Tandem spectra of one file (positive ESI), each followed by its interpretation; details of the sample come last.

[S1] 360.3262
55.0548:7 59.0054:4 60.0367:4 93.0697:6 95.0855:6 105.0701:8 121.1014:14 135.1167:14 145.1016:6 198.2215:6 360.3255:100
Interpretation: Composition C24H42NO+; not identified further. (p = 0.96). Elutes at 528 s.
Annotated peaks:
- m/z 55.0548 C4H7+
- m/z 93.0697 C7H9+
- m/z 95.0855 C7H11+
- m/z 105.0701 C8H9+
- m/z 145.1016 C11H13+
- m/z 198.2215 C13H28N+
- m/z 360.3255 C24H42NO+ (precursor)
Chance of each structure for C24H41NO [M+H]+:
- 0.26 pachyaximine A, COC1CCC2(C)C(=CCC3C2CCC2(C)C3CCC2C(C)N(C)C)C1
- 0.11 CC(CCCN)C1CCC2C3CC=C4CC(O)CCC4(C)C3CCC12C
- 0.05 CC(C)=CCCC(C)=CCCCN1CC=C2C(C)(CCC(O)C2(C)C)C1
- 0.04 CC12CCC3C(CCC4CC(N5CCCCC5)CCC43C)C1CCC2O
- 0.54 something else

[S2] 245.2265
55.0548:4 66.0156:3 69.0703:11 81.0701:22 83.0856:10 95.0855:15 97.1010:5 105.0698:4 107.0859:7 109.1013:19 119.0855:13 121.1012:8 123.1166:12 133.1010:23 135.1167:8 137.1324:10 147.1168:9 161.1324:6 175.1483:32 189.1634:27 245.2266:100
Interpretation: Composition C18H29+; not identified further. (p = 1.00). Elutes at 523 s.
Annotated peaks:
- m/z 55.0548 C4H7+
- m/z 69.0703 C5H9+
- m/z 81.0701 C6H9+
- m/z 83.0856 C6H11+
- m/z 95.0855 C7H11+
- m/z 97.1010 C7H13+
- m/z 105.0698 C8H9+
- m/z 107.0859 C8H11+
- m/z 109.1013 C8H13+
- m/z 119.0855 C9H11+
- m/z 123.1166 C9H15+
- m/z 133.1010 C10H13+
- m/z 137.1324 C10H17+
- m/z 147.1168 C11H15+ (C7H14 lost)
- m/z 161.1324 C12H17+ (C6H12 lost)
- m/z 175.1483 C13H19+ (C5H10 lost)
- m/z 189.1634 C14H21+ (C4H8 lost)
- m/z 245.2266 C18H29+ (precursor)

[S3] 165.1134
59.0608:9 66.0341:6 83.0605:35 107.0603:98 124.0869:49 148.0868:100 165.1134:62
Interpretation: Composition C8H13N4+; not identified further. (p = 1.00). Elutes at 709 s.
Annotated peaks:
- m/z 59.0608 C2H7N2+
- m/z 66.0341 C4H4N+ (C4H9N3 lost)
- m/z 83.0605 C4H7N2+ (C4H6N2 lost)
- m/z 107.0603 C6H7N2+ (C2H6N2 lost)
- m/z 124.0869 C6H10N3+ (C2H3N lost)
- m/z 148.0868 C8H10N3+ (NH3 lost)
- m/z 165.1134 C8H13N4+ (precursor)

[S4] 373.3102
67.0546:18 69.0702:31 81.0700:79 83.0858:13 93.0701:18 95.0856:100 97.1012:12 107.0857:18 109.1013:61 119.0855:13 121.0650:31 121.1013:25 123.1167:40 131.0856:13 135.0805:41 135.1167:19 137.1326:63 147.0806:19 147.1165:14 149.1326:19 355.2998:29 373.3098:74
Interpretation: Composition C25H41O2+; not identified further. (p = 0.99). Elutes at 519 s.
Annotated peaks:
- m/z 67.0546 C5H7+
- m/z 69.0702 C5H9+
- m/z 81.0700 C6H9+
- m/z 83.0858 C6H11+
- m/z 93.0701 C7H9+
- m/z 95.0856 C7H11+
- m/z 97.1012 C7H13+
- m/z 107.0857 C8H11+
- m/z 109.1013 C8H13+
- m/z 119.0855 C9H11+
- m/z 121.0650 C8H9O+
- m/z 123.1167 C9H15+
- m/z 131.0856 C10H11+
- m/z 135.0805 C9H11O+
- m/z 137.1326 C10H17+
- m/z 147.0806 C10H11O+
- m/z 147.1165 C11H15+
- m/z 149.1326 C11H17+
- m/z 355.2998 C25H39O+ (H2O lost)
- m/z 373.3098 C25H41O2+ (precursor)

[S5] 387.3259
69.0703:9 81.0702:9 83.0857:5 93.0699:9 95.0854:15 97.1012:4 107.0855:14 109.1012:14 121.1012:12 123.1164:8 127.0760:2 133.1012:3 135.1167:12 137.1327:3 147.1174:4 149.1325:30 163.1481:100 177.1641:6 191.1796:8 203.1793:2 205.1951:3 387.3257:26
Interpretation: Composition C26H43O2+; not identified further. (p = 0.99). Elutes at 534 s.
Annotated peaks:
- m/z 69.0703 C5H9+
- m/z 81.0702 C6H9+
- m/z 83.0857 C6H11+
- m/z 93.0699 C7H9+
- m/z 95.0854 C7H11+
- m/z 107.0855 C8H11+
- m/z 109.1012 C8H13+
- m/z 123.1164 C9H15+
- m/z 147.1174 C11H15+
- m/z 149.1325 C11H17+
- m/z 163.1481 C12H19+
- m/z 177.1641 C13H21+
- m/z 191.1796 C14H23+
- m/z 387.3257 C26H43O2+ (precursor)

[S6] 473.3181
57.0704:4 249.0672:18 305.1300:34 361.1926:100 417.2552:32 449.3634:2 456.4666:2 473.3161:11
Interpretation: Likely formula C29H45O3P ([M+H]+, ion C29H46O3P+). (p = 0.92). Elutes at 546 s.
Annotated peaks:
- m/z 57.0704 C4H9+
- m/z 249.0672 C13H14O3P+
- m/z 305.1300 C17H22O3P+
- m/z 361.1926 C21H30O3P+
- m/z 417.2552 C25H38O3P+ (C4H8 lost)
- m/z 473.3161 C29H46O3P+ (precursor)
Chance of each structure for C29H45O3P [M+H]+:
- 0.25 CC(C)(C)c1ccc(OP(C)(=O)Oc2ccc(C(C)(C)C)cc2C(C)(C)C)c(C(C)(C)C)c1
- 0.14 bis(2,4-ditert-butylphenyl) methyl phosphite, COP(Oc1ccc(C(C)(C)C)cc1C(C)(C)C)Oc1ccc(C(C)(C)C)cc1C(C)(C)C
- 0.11 Cc1cc(C(C)(C)C)c(OP(O)Oc2ccc(C(C)(C)C)cc2C(C)(C)C)c(C(C)(C)C)c1
- 0.50 something else

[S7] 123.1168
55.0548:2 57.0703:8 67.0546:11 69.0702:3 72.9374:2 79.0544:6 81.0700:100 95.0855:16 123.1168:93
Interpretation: Composition C9H15+; not identified further. (p = 1.00). Elutes at 522 s.
Annotated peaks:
- m/z 57.0703 C4H9+ (C5H6 lost)
- m/z 67.0546 C5H7+ (C4H8 lost)
- m/z 79.0544 C6H7+ (C3H8 lost)
- m/z 81.0700 C6H9+ (C3H6 lost)
- m/z 95.0855 C7H11+ (C2H4 lost)
- m/z 123.1168 C9H15+ (precursor)

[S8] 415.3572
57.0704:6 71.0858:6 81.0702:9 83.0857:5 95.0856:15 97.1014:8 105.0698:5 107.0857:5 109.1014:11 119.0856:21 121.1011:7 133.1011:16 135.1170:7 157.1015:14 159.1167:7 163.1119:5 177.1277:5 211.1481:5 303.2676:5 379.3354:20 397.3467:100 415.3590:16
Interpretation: Likely formula C28H46O2 ([M+H]+, ion C28H47O2+). (p = 0.70). Elutes at 520 s.
Annotated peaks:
- m/z 57.0704 C4H9+
- m/z 71.0858 C5H11+
- m/z 81.0702 C6H9+
- m/z 83.0857 C6H11+
- m/z 95.0856 C7H11+
- m/z 97.1014 C7H13+
- m/z 105.0698 C8H9+
- m/z 107.0857 C8H11+
- m/z 109.1014 C8H13+
- m/z 119.0856 C9H11+
- m/z 133.1011 C10H13+
- m/z 157.1015 C12H13+
- m/z 159.1167 C12H15+
- m/z 163.1119 C11H15O+
- m/z 177.1277 C12H17O+
- m/z 211.1481 C16H19+
- m/z 303.2676 C21H35O+
- m/z 379.3354 C28H43+ (2 H2O lost)
- m/z 397.3467 C28H45O+ (H2O lost)
- m/z 415.3590 C28H47O2+ (precursor)

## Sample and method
Source given for the study: environmental samples
Instrument: Q Exactive
Method: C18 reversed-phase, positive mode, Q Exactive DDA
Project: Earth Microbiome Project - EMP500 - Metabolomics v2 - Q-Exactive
